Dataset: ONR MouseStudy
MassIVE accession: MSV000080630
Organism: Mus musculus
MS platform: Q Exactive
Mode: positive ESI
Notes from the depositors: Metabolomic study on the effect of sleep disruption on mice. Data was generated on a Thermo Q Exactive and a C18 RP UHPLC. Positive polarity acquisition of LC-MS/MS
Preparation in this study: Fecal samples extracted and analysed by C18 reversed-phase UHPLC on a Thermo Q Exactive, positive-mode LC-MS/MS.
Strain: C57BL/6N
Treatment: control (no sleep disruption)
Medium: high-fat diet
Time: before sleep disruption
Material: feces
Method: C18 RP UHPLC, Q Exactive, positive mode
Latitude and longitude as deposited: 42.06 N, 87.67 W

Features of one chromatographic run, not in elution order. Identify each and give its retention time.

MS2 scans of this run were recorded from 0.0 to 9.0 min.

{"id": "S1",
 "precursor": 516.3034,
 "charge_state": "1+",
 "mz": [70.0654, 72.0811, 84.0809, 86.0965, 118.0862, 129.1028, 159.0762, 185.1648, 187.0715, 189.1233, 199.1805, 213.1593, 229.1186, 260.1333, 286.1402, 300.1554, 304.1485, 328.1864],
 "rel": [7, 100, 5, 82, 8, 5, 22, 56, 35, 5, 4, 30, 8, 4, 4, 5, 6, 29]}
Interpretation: C23H42N5O8+; most likely C23H41N5O8 as [M+H]+. No structure assigned. (p = 0.99). RT = 2.1 min.
Peaks:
  m/z 70.0654 C4H8N+
  m/z 72.0811 C4H10N+
  m/z 84.0809 C5H10N+
  m/z 86.0965 C5H12N+
  m/z 118.0862 C5H12NO2+
  m/z 129.1028 C6H13N2O+
  m/z 159.0762 C6H11N2O3+
  m/z 185.1648 C10H21N2O+
  m/z 187.0715 C7H11N2O4+
  m/z 189.1233 C8H17N2O3+
  m/z 213.1593 C11H21N2O2+
  m/z 229.1186 C10H17N2O4+
  m/z 286.1402 C12H20N3O5+
  m/z 300.1554 C13H22N3O5+
  m/z 304.1485 C12H22N3O6+
  m/z 328.1864 C15H26N3O5+

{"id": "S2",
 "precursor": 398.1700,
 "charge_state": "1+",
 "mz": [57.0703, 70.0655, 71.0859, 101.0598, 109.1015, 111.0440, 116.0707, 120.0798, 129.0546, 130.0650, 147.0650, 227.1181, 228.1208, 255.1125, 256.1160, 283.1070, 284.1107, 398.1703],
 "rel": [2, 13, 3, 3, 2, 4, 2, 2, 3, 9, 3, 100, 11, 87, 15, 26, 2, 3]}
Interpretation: C21H24N3O5+; most likely C21H23N3O5 as [M+H]+. No structure assigned. (p = 0.92). RT = 2.9 min.
Peaks:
  m/z 70.0655 C4H8N+
  m/z 130.0650 C9H8N+
  m/z 227.1181 C14H15N2O+
  m/z 255.1125 C15H15N2O2+
  m/z 283.1070 C16H15N2O3+
  m/z 398.1703 C21H24N3O5+ (precursor)

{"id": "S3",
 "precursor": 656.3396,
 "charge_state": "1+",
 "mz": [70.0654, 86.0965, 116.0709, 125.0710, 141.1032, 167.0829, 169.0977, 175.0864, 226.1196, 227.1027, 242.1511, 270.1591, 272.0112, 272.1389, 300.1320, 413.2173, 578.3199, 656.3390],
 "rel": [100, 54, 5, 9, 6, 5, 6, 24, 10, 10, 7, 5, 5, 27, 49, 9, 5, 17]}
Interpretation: C32H46N7O8+; most likely C32H45N7O8 as [M+H]+. No structure assigned. Class: Polypeptides. (p = 0.92). RT = 2.5 min.
Chance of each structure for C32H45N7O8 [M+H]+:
  CC(C)CC(NC(=O)C(Cc1c[nH]c2ccc(O)cc12)NC(=O)C1CCCN1)C(=O)NC(CCC(N)=O)C(=O)N1CCCC1C(=O)O (in silico) (11%)
  CCC(C)C(NC(=O)C(Cc1c[nH]c2ccc(O)cc12)NC(=O)C1CCCN1)C(=O)NC(CCC(N)=O)C(=O)N1CCCC1C(=O)O (in silico) (3%)
  not listed (86%)
Peaks:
  m/z 70.0654 C4H8N+
  m/z 86.0965 C5H12N+
  m/z 116.0709 C5H10NO2+
  m/z 125.0710 C6H9N2O+
  m/z 169.0977 C8H13N2O2+
  m/z 175.0864 C10H11N2O+
  m/z 270.1591 C16H20N3O+
  m/z 272.1389 C15H18N3O2+
  m/z 578.3199 C28H44N5O8+ (loss of C4H2N2)
  m/z 656.3390 C32H46N7O8+ (precursor)

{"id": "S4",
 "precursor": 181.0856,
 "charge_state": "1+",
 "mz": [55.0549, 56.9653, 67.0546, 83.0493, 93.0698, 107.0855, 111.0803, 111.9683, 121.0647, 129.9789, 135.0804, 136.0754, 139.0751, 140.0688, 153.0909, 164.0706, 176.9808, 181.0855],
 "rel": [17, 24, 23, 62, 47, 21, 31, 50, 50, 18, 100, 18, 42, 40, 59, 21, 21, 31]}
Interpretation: Ion formula C10H13O3+; adduct and structure open. (p = 0.99). RT = 2.5 min.
Peaks:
  m/z 55.0549 C4H7+
  m/z 67.0546 C5H7+
  m/z 83.0493 C5H7O+ (loss of C5H6O2)
  m/z 93.0698 C7H9+ (loss of C3H4O3)
  m/z 107.0855 C8H11+ (loss of C2H2O3)
  m/z 111.0803 C7H11O+ (loss of C3H2O2)
  m/z 121.0647 C8H9O+ (loss of C2H4O2)
  m/z 135.0804 C9H11O+ (loss of CH2O2)
  m/z 139.0751 C8H11O2+ (loss of C2H2O)
  m/z 153.0909 C9H13O2+ (loss of CO)
  m/z 181.0855 C10H13O3+ (precursor)

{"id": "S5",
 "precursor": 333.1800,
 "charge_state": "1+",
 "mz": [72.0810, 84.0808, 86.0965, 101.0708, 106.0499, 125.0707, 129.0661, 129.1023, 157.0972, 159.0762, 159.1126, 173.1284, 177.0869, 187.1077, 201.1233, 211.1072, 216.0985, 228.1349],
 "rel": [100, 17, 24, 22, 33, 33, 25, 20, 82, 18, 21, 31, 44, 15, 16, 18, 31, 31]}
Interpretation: Ion C18H25N2O4+; neutral C18H24N2O4, RDBE 8; structure open. RT = 0.4 min.
Peaks:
  m/z 72.0810 C4H10N+
  m/z 84.0808 C5H10N+
  m/z 86.0965 C5H12N+
  m/z 101.0708 C4H9N2O+
  m/z 106.0499 C3H8NO3+
  m/z 125.0707 C6H9N2O+
  m/z 129.0661 C5H9N2O2+
  m/z 129.1023 C6H13N2O+
  m/z 157.0972 C7H13N2O2+
  m/z 159.0762 C6H11N2O3+
  m/z 159.1126 C7H15N2O2+
  m/z 173.1284 C8H17N2O2+
  m/z 177.0869 C6H13N2O4+
  m/z 187.1077 C8H15N2O3+
  m/z 201.1233 C9H17N2O3+
  m/z 211.1072 C10H15N2O3+

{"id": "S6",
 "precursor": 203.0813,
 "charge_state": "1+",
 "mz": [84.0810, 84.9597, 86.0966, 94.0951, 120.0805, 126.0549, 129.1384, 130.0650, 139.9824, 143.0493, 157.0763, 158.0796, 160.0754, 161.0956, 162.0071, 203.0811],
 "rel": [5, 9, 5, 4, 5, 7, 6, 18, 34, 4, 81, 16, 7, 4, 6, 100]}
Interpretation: Ion formula C11H11N2O2+; adduct and structure open. (p = 0.99). RT = 2.0 min.
Peaks:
  m/z 120.0805 C8H10N+ (loss of C3HNO2)
  m/z 126.0549 C6H8NO2+ (loss of C5H3N)
  m/z 130.0650 C9H8N+ (loss of C2H3NO2)
  m/z 143.0493 C10H7O+ (loss of CH4N2O)
  m/z 157.0763 C10H9N2+ (loss of CH2O2)
  m/z 160.0754 C10H10NO+ (loss of HNCO)
  m/z 203.0811 C11H11N2O2+ (precursor)

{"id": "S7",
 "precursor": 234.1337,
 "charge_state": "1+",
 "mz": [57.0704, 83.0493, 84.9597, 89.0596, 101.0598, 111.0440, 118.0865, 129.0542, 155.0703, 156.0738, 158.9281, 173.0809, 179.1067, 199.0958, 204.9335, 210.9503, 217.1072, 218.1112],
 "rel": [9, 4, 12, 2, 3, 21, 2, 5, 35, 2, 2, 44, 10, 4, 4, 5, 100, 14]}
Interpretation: Ion formula C10H20NO5+; adduct and structure open. (p = 1.00). RT = 2.3 min.
Peaks:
  m/z 57.0704 C4H9+
  m/z 111.0440 C6H7O2+
  m/z 129.0542 C6H9O3+
  m/z 155.0703 C8H11O3+ (loss of C2H9NO2)
  m/z 173.0809 C8H13O4+ (loss of C2H7NO)
  m/z 199.0958 C10H15O4+ (loss of H2O + NH3)
  m/z 217.1072 C10H17O5+ (loss of NH3)

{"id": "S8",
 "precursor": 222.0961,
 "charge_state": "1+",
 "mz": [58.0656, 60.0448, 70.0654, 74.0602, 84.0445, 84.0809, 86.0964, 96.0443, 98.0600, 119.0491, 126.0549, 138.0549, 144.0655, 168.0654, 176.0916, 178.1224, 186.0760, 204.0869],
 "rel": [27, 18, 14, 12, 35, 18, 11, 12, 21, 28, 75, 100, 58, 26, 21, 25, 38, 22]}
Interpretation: C8H16NO6+; most likely C8H15NO6 as [M+H]+. No structure assigned. Class: Organooxygen compounds. (p = 0.98). RT = 0.3 min.
Peaks:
  m/z 58.0656 C3H8N+
  m/z 60.0448 C2H6NO+
  m/z 70.0654 C4H8N+
  m/z 74.0602 C3H8NO+
  m/z 84.0445 C4H6NO+
  m/z 84.0809 C5H10N+
  m/z 86.0964 C5H12N+
  m/z 96.0443 C5H6NO+
  m/z 98.0600 C5H8NO+
  m/z 126.0549 C6H8NO2+ (loss of C2H8O4)
  m/z 138.0549 C7H8NO2+ (loss of CH8O4)
  m/z 144.0655 C6H10NO3+ (loss of C2H6O3)
  m/z 168.0654 C8H10NO3+ (loss of 3 H2O)
  m/z 176.0916 C7H14NO4+ (loss of CH2O2)
  m/z 186.0760 C8H12NO4+ (loss of 2 H2O)
  m/z 204.0869 C8H14NO5+ (loss of H2O)

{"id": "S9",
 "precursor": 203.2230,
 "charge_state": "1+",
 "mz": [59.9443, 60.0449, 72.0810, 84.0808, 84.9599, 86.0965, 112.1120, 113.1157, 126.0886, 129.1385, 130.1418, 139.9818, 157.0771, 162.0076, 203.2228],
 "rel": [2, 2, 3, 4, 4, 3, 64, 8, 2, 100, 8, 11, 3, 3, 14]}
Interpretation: Spermine, NCCCNCCCCNCCCN; C10H26N4, [M+H]+. No standard was run. (p = 0.92). RT = 1.1 min.
Chance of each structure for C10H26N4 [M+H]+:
  Spermine, NCCCNCCCCNCCCN (92%)
  not listed (8%)
Peaks:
  m/z 84.0808 C5H10N+
  m/z 129.1385 C7H17N2+ (loss of C3H10N2)
  m/z 203.2228 C10H27N4+ (precursor)

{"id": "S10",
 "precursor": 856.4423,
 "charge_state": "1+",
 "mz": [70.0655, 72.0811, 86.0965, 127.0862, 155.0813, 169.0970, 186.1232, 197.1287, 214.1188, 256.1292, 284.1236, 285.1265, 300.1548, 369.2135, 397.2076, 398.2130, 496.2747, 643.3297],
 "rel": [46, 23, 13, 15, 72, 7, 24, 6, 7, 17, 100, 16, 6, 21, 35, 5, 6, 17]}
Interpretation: C37H62N9O14+; most likely C37H61N9O14 as [M+H]+. No structure assigned. (p = 0.96). RT = 2.2 min.
Peaks:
  m/z 70.0655 C4H8N+
  m/z 72.0811 C4H10N+
  m/z 86.0965 C5H12N+
  m/z 127.0862 C6H11N2O+
  m/z 155.0813 C7H11N2O2+
  m/z 169.0970 C8H13N2O2+
  m/z 186.1232 C8H16N3O2+
  m/z 197.1287 C10H17N2O2+
  m/z 214.1188 C9H16N3O3+
  m/z 284.1236 C12H18N3O5+
  m/z 300.1548 C13H22N3O5+

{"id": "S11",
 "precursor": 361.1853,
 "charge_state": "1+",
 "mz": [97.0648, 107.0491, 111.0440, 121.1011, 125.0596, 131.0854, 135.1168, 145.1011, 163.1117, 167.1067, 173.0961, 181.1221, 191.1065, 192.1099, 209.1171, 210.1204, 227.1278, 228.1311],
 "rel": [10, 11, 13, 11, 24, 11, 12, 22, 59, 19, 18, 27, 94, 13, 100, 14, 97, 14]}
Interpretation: C17H29O8+; most likely C17H28O8 as [M+H]+. No structure assigned. (p = 0.79). RT = 3.1 min.
Peaks:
  m/z 97.0648 C6H9O+
  m/z 107.0491 C7H7O+
  m/z 111.0440 C6H7O2+
  m/z 121.1011 C9H13+
  m/z 125.0596 C7H9O2+
  m/z 131.0854 C10H11+
  m/z 135.1168 C10H15+
  m/z 145.1011 C11H13+
  m/z 163.1117 C11H15O+
  m/z 167.1067 C10H15O2+
  m/z 173.0961 C12H13O+
  m/z 181.1221 C11H17O2+
  m/z 191.1065 C12H15O2+
  m/z 209.1171 C12H17O3+
  m/z 227.1278 C12H19O4+

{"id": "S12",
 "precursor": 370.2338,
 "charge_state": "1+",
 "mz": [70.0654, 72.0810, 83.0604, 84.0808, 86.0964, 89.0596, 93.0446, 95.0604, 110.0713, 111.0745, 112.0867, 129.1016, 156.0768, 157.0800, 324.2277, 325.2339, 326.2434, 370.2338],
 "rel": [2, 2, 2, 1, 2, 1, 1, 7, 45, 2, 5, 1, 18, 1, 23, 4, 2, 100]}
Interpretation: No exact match. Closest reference: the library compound, CCCCCCCCCCCC(=O)NC(Cc1c[nH]cn1)C(=O)O ([M+H]+ 338.2438), shifted by +31.9898 (+O2). So [M+H]+ of C18H31N3O5. Suggests two more oxygens. The formula is firmer than the structure. RT = 2.1 min.
Peaks:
  m/z 83.0604 C4H7N2+
  m/z 93.0446 C5H5N2+
  m/z 95.0604 C5H7N2+
  m/z 110.0713 C5H8N3+
  m/z 112.0867 C5H10N3+
  m/z 156.0768 C6H10N3O2+
  m/z 324.2277 C17H30N3O3+ (loss of CH2O2)
  m/z 370.2338 C18H32N3O5+ (precursor)

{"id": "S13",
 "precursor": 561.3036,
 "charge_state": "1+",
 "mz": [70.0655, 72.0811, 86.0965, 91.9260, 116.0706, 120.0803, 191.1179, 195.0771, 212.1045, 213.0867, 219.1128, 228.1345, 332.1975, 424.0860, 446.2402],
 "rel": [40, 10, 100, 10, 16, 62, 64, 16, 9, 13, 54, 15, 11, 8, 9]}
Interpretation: C27H41N6O7+; most likely C27H40N6O7 as [M+H]+. No structure assigned. (p = 0.92). RT = 2.4 min.
Peaks:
  m/z 70.0655 C4H8N+
  m/z 72.0811 C4H10N+
  m/z 86.0965 C5H12N+
  m/z 116.0706 C5H10NO2+
  m/z 120.0803 C8H10N+
  m/z 191.1179 C11H15N2O+
  m/z 195.0771 C9H11N2O3+
  m/z 213.0867 C9H13N2O4+
  m/z 219.1128 C12H15N2O2+
  m/z 228.1345 C10H18N3O3+
  m/z 332.1975 C18H26N3O3+
  m/z 446.2402 C22H32N5O5+

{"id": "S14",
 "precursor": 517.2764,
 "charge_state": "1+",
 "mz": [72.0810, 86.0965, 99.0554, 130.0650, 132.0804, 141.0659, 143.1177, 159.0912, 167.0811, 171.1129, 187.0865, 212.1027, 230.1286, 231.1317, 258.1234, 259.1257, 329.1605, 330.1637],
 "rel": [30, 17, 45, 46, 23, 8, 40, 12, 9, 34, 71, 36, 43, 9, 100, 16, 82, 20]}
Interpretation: C25H37N6O6+; most likely C25H36N6O6 as [M+H]+. No structure assigned. Class: Polypeptides. (p = 0.96). RT = 2.3 min.
Chance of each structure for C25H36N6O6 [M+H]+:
  CC(N)C(=O)NC(Cc1c[nH]c2ccccc12)C(=O)NC(C)C(=O)NC(C(=O)NC(C)C(=O)O)C(C)C (in silico) (10%)
  not listed (90%)
Peaks:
  m/z 72.0810 C4H10N+
  m/z 86.0965 C5H12N+
  m/z 99.0554 C4H7N2O+
  m/z 130.0650 C9H8N+
  m/z 132.0804 C9H10N+
  m/z 141.0659 C6H9N2O2+
  m/z 143.1177 C7H15N2O+
  m/z 159.0912 C10H11N2+
  m/z 167.0811 C8H11N2O2+
  m/z 171.1129 C8H15N2O2+
  m/z 187.0865 C11H11N2O+
  m/z 212.1027 C9H14N3O3+
  m/z 230.1286 C13H16N3O+
  m/z 258.1234 C14H16N3O2+
  m/z 329.1605 C17H21N4O3+

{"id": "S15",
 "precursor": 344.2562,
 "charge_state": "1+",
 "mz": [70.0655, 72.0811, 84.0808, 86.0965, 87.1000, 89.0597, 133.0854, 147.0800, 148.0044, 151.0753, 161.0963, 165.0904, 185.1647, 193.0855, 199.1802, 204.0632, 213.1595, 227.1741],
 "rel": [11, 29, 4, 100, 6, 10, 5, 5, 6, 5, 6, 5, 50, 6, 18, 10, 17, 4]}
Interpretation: C17H34N3O4+; most likely C17H33N3O4 as [M+H]+. No structure assigned. (p = 0.92). RT = 2.3 min.
Peaks:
  m/z 70.0655 C4H8N+
  m/z 72.0811 C4H10N+
  m/z 84.0808 C5H10N+
  m/z 86.0965 C5H12N+
  m/z 147.0800 C10H11O+
  m/z 151.0753 C9H11O2+
  m/z 161.0963 C11H13O+
  m/z 165.0904 C10H13O2+
  m/z 185.1647 C10H21N2O+
  m/z 199.1802 C11H23N2O+
  m/z 213.1595 C11H21N2O2+
  m/z 227.1741 C12H23N2O2+

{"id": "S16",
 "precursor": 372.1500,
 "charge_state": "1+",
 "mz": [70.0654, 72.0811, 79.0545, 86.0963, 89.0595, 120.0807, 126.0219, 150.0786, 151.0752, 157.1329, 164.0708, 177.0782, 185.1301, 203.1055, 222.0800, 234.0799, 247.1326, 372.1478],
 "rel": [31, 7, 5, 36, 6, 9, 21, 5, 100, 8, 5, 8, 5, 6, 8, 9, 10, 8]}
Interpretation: C17H26NO6S+; most likely C17H25NO6S as [M+H]+. No structure assigned. Class: Benzopyrans. (p = 0.96). RT = 2.7 min.
Chance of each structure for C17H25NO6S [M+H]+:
  Cc1c(O)cc2c(c1C)OC(C)(CCC(=O)NCCS(=O)(=O)O)CC2 (in silico) (17%)
  not listed (83%)
Peaks:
  m/z 70.0654 C4H8N+
  m/z 72.0811 C4H10N+
  m/z 79.0545 C6H7+
  m/z 86.0963 C5H12N+
  m/z 89.0595 C4H9O2+
  m/z 120.0807 C8H10N+
  m/z 126.0219 C2H8NO3S+
  m/z 151.0752 C9H11O2+
  m/z 164.0708 C9H10NO2+
  m/z 203.1055 C13H15O2+
  m/z 222.0800 C8H16NO4S+
  m/z 234.0799 C9H16NO4S+
  m/z 247.1326 C15H19O3+
  m/z 372.1478 C17H26NO6S+ (precursor)

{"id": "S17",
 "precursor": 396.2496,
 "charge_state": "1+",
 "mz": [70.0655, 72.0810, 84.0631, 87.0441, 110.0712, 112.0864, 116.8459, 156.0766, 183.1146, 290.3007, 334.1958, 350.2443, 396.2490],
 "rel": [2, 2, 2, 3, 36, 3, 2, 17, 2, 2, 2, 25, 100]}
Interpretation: C20H34N3O5+; most likely C20H33N3O5 as [M+H]+. No structure assigned. Class: Carboxylic acids and derivatives. (p = 0.95). RT = 2.9 min.
Chance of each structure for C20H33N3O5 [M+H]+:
  O=C(O)CCCCCCCCCCCCC(=O)NC(Cc1cnc[nH]1)C(=O)O (in silico) (20%)
  not listed (80%)
Peaks:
  m/z 70.0655 C4H8N+
  m/z 72.0810 C4H10N+
  m/z 87.0441 C4H7O2+
  m/z 110.0712 C5H8N3+
  m/z 112.0864 C5H10N3+
  m/z 156.0766 C6H10N3O2+
  m/z 350.2443 C19H32N3O3+ (loss of CH2O2)
  m/z 396.2490 C20H34N3O5+ (precursor)

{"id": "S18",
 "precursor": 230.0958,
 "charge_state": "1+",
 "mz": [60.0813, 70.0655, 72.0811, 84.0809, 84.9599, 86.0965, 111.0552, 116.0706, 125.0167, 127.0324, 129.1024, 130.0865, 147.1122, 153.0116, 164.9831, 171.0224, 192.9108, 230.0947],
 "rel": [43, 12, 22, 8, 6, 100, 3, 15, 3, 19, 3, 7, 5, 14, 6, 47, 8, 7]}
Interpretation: Ion formula C9H16N3O2S+; adduct and structure open. (p = 0.98). RT = 0.6 min.
Chance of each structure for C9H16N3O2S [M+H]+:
  Ergothioneine, C[N+](C)(C)C(Cc1c[nH]c(=S)[nH]1)C(=O)O (18%)
  not listed (82%)
Peaks:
  m/z 60.0813 C3H10N+
  m/z 70.0655 C4H8N+
  m/z 72.0811 C4H10N+
  m/z 84.0809 C5H10N+
  m/z 86.0965 C5H12N+
  m/z 116.0706 C5H10NO2+
  m/z 127.0324 C5H7N2S+
  m/z 130.0865 C6H12NO2+
  m/z 153.0116 C6H5N2OS+ (loss of C3H11NO)
  m/z 171.0224 C6H7N2O2S+ (loss of C3H9N)
  m/z 230.0947 C9H16N3O2S+ (precursor)

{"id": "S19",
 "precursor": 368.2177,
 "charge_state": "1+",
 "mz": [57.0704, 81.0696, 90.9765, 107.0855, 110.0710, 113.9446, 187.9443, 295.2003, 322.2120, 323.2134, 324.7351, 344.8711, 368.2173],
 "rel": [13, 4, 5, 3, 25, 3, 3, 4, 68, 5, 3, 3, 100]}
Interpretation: C18H30N3O5+; most likely C18H29N3O5 as [M+H]+. No structure assigned. Class: Carboxylic acids and derivatives. (p = 0.80). RT = 2.8 min.
Chance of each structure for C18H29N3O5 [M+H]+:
  O=C(O)CCCCCCCCCCC(=O)NC(Cc1cnc[nH]1)C(=O)O (in silico) (14%)
  CC(C)C(O)CC1CCC(C(C)C(=O)NC(Cc2cnc[nH]2)C(=O)O)O1 (in silico) (3%)
  not listed (83%)
Peaks:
  m/z 57.0704 C4H9+
  m/z 81.0696 C6H9+
  m/z 107.0855 C8H11+
  m/z 110.0710 C5H8N3+
  m/z 295.2003 C16H27N2O3+ (loss of C2H3NO2)
  m/z 322.2120 C17H28N3O3+ (loss of CH2O2)
  m/z 368.2173 C18H30N3O5+ (precursor)

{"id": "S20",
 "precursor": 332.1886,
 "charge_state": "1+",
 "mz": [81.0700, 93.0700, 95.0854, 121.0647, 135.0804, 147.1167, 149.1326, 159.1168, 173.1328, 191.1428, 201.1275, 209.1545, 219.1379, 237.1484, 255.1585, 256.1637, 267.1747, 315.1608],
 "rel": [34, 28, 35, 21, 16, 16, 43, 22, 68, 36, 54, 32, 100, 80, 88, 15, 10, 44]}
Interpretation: Ion formula C16H30NO4S+; adduct and structure open. (p = 0.90). RT = 3.3 min.
Peaks:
  m/z 81.0700 C6H9+
  m/z 93.0700 C7H9+
  m/z 95.0854 C7H11+
  m/z 121.0647 C8H9O+
  m/z 135.0804 C9H11O+
  m/z 147.1167 C11H15+
  m/z 149.1326 C11H17+
  m/z 159.1168 C12H15+
  m/z 173.1328 C13H17+
  m/z 191.1428 C13H19O+
  m/z 201.1275 C14H17O+
  m/z 209.1545 C13H21O2+
  m/z 219.1379 C14H19O2+
  m/z 237.1484 C14H21O3+ (loss of C2H9NOS)
  m/z 255.1585 C14H23O4+ (loss of C2H7NS)
  m/z 315.1608 C16H27O4S+ (loss of NH3)

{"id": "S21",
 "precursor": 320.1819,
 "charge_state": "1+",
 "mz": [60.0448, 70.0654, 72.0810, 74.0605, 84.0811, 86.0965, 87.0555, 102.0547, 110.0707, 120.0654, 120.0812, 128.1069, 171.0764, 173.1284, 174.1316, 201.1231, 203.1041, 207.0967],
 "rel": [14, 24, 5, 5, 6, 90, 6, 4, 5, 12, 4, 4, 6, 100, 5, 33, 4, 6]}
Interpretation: C13H26N3O6+; most likely C13H25N3O6 as [M+H]+. No structure assigned. (p = 0.97). RT = 0.5 min.
Chance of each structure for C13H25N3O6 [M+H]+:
  Leu-Ser-Thr, CC(C)CC(N)C(=O)NC(CO)C(=O)NC(C(=O)O)C(C)O (21%)
  Ile-Ser-Thr, CCC(C)C(N)C(=O)NC(CO)C(=O)NC(C(=O)O)C(C)O (4%)
  not listed (75%)
Peaks:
  m/z 60.0448 C2H6NO+
  m/z 70.0654 C4H8N+
  m/z 72.0810 C4H10N+
  m/z 74.0605 C3H8NO+
  m/z 84.0811 C5H10N+
  m/z 86.0965 C5H12N+
  m/z 87.0555 C3H7N2O+
  m/z 102.0547 C4H8NO2+
  m/z 110.0707 C5H8N3+
  m/z 120.0654 C4H10NO3+
  m/z 128.1069 C7H14NO+
  m/z 171.0764 C7H11N2O3+
  m/z 173.1284 C8H17N2O2+
  m/z 201.1231 C9H17N2O3+
  m/z 207.0967 C7H15N2O5+

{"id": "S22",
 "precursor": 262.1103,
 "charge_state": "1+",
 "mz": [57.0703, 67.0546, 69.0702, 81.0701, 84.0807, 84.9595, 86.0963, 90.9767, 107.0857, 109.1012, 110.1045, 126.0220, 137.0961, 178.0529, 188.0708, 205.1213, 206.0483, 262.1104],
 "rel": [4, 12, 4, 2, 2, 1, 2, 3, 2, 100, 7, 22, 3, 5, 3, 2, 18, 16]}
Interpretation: Ion formula C11H20NO4S+; adduct and structure open. (p = 0.99). RT = 1.5 min.
Peaks:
  m/z 57.0703 C4H9+
  m/z 67.0546 C5H7+
  m/z 69.0702 C5H9+
  m/z 109.1012 C8H13+
  m/z 126.0220 C2H8NO3S+
  m/z 178.0529 C6H12NO3S+ (loss of C5H8O)
  m/z 206.0483 C7H12NO4S+ (loss of C4H8)
  m/z 262.1104 C11H20NO4S+ (precursor)

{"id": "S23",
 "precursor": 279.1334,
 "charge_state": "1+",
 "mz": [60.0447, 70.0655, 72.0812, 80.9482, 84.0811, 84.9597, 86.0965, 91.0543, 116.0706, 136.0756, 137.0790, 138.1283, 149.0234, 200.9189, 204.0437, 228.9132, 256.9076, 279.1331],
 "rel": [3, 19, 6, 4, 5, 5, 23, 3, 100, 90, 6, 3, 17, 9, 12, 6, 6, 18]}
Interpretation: C14H19N2O4+; most likely C14H18N2O4 as [M+H]+. No structure assigned. Class: Carboxylic acids and derivatives. (p = 0.98). RT = 0.6 min.
Chance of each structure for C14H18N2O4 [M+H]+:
  tyrosyl-proline, NC(Cc1ccc(O)cc1)C(=O)N1CCCC1C(=O)O (30%)
  not listed (70%)
Peaks:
  m/z 70.0655 C4H8N+
  m/z 72.0812 C4H10N+
  m/z 84.0811 C5H10N+
  m/z 86.0965 C5H12N+
  m/z 116.0706 C5H10NO2+
  m/z 136.0756 C8H10NO+
  m/z 149.0234 C8H5O3+
  m/z 279.1331 C14H19N2O4+ (precursor)

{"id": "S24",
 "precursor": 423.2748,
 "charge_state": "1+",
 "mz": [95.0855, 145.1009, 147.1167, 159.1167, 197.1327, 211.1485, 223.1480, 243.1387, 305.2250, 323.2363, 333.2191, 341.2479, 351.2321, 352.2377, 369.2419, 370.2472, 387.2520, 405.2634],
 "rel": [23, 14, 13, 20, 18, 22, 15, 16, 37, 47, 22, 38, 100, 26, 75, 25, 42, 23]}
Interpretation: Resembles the [M+H]+ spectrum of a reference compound (CCC(CO)OC(=O)CCC(C)C1CCC2C3C(=O)CC4CC(O)CCC4(C)C3CC(=O)C12C, m/z 477.3211); the precursor differs by -C4H6. That gives C24H38O6 ([M+H]+). Treat the relationship as a lead only. RT = 3.2 min.
Peaks:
  m/z 95.0855 C7H11+
  m/z 145.1009 C11H13+
  m/z 147.1167 C11H15+
  m/z 159.1167 C12H15+
  m/z 197.1327 C15H17+
  m/z 211.1485 C16H19+
  m/z 223.1480 C17H19+
  m/z 305.2250 C23H29+
  m/z 323.2363 C23H31O+
  m/z 341.2479 C23H33O2+ (loss of CH6O4)
  m/z 351.2321 C24H31O2+ (loss of H8O4)
  m/z 369.2419 C24H33O3+ (loss of 3 H2O)
  m/z 387.2520 C24H35O4+ (loss of 2 H2O)
  m/z 405.2634 C24H37O5+ (loss of H2O)

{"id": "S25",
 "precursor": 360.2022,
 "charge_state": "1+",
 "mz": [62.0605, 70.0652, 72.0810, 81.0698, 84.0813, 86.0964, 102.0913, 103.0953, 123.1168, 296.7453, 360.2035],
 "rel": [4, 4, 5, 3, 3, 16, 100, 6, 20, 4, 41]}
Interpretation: C17H30NO7+; most likely C17H29NO7 as [M+H]+. No structure assigned. (p = 0.90). RT = 1.3 min.
Chance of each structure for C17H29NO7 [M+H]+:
  CC1(C)CC(OC(=O)CC(CC(=O)O)C(=O)O)CC(C)(C)N1CCO (in silico) (13%)
  not listed (87%)
Peaks:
  m/z 72.0810 C4H10N+
  m/z 86.0964 C5H12N+
  m/z 102.0913 C5H12NO+
  m/z 123.1168 C9H15+
  m/z 360.2035 C17H30NO7+ (precursor)

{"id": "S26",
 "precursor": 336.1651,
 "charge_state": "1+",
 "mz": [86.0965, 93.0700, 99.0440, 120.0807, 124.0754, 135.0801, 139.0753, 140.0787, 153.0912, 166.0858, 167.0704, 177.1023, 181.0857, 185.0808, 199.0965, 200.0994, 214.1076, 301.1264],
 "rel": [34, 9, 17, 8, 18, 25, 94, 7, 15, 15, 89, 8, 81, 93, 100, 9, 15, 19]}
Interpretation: Ion formula C14H26NO8+; adduct and structure open. (p = 0.98). RT = 2.3 min.
Peaks:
  m/z 93.0700 C7H9+
  m/z 99.0440 C5H7O2+
  m/z 135.0801 C9H11O+
  m/z 139.0753 C8H11O2+
  m/z 153.0912 C9H13O2+
  m/z 166.0858 C9H12NO2+
  m/z 167.0704 C9H11O3+
  m/z 181.0857 C10H13O3+
  m/z 185.0808 C9H13O4+
  m/z 199.0965 C10H15O4+
  m/z 214.1076 C10H16NO4+
  m/z 301.1264 C14H21O7+ (loss of H2O + NH3)

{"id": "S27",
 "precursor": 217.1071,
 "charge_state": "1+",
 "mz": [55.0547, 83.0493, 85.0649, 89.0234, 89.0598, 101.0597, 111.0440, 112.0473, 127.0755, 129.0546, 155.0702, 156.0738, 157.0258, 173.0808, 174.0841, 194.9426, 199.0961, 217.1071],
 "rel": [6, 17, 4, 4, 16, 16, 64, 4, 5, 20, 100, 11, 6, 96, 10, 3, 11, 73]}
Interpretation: Ion formula C10H17O5+; adduct and structure open. (p = 0.99). RT = 2.3 min.
Peaks:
  m/z 55.0547 C4H7+
  m/z 83.0493 C5H7O+
  m/z 89.0598 C4H9O2+
  m/z 101.0597 C5H9O2+
  m/z 111.0440 C6H7O2+
  m/z 127.0755 C7H11O2+ (loss of C3H6O3)
  m/z 129.0546 C6H9O3+ (loss of C4H8O2)
  m/z 155.0702 C8H11O3+ (loss of C2H6O2)
  m/z 173.0808 C8H13O4+ (loss of C2H4O)
  m/z 199.0961 C10H15O4+ (loss of H2O)
  m/z 217.1071 C10H17O5+ (precursor)

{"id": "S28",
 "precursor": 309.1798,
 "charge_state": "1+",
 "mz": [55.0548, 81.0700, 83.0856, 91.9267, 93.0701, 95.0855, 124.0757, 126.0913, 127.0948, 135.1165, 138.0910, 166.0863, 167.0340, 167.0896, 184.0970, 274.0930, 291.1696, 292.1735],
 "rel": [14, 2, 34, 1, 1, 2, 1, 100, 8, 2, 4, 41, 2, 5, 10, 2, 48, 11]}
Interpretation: Ion C16H25N2O4+; neutral C16H24N2O4, RDBE 6; structure open. RT = 2.7 min.
Peaks:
  m/z 55.0548 C4H7+
  m/z 83.0856 C6H11+
  m/z 126.0913 C7H12NO+
  m/z 138.0910 C8H12NO+
  m/z 166.0863 C9H12NO2+
  m/z 184.0970 C9H14NO3+
  m/z 291.1696 C16H23N2O3+ (loss of H2O)
